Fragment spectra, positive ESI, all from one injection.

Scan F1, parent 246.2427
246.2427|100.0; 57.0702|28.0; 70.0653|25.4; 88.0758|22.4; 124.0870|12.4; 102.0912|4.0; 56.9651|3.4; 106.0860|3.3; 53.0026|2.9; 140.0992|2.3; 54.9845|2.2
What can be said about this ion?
Composition C14H32NO2+; not identified further. RT = 9.1 min

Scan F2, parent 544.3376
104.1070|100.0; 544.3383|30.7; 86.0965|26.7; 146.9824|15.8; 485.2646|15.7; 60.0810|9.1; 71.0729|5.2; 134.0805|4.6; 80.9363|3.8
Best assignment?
Likely formula C26H52NO7P ([M+Na]+, ion C26H52NNaO7P+). RT = 9.1 min

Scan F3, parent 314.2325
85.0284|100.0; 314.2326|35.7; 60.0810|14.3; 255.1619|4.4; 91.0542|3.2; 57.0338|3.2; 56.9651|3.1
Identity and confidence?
Composition C17H32NO4+; not identified further. RT = 9.3 min

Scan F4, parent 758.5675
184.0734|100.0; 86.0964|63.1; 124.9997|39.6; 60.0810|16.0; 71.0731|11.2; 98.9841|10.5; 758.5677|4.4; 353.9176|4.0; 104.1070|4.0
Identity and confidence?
PC 34:2, C42H80NO8P, [M+H]+; phosphatidylcholine by its class-specific fragments. Sum composition; the individual chains are not resolved. RT = 9.4 min

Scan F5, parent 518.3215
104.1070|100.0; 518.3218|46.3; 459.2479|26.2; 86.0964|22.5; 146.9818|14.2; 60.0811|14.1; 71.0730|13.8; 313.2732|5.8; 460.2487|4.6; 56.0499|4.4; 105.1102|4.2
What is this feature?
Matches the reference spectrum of LPC 16:0: C24H50NO7P, ion [M+Na]+. RT = 9.5 min

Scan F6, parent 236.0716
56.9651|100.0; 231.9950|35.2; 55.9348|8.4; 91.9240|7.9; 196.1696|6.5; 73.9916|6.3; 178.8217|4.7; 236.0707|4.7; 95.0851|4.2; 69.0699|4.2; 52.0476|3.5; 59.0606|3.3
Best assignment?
No annotation. RT = 9.7 min

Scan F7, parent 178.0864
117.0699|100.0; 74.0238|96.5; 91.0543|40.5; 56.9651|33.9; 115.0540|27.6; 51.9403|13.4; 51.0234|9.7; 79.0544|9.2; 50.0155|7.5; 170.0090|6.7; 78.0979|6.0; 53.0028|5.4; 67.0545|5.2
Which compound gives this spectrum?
Likely formula C10H11NO2 ([M+H]+, ion C10H12NO2+). RT = 9.7 min.
Structure candidates for C10H11NO2 [M+H]+, most likely first: 40% 6-phenyl-1,3-oxazinan-2-one, O=C1NCCC(c2ccccc2)O1; 5% 3-isocyanato-1-phenylpropan-1-ol, O=C=NCCC(O)c1ccccc1; 55% none of these

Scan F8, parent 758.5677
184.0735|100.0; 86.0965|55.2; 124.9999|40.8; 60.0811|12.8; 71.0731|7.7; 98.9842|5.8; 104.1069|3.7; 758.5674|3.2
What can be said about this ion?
phosphatidylcholine; PC 34:2; C42H80NO8P; [M+H]+. RT = 9.8 min

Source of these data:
Organism: Homo sapiens
Mass spectrometer: Q Exactive
Clinical group: first episode psychosis
Material: plasma
Project: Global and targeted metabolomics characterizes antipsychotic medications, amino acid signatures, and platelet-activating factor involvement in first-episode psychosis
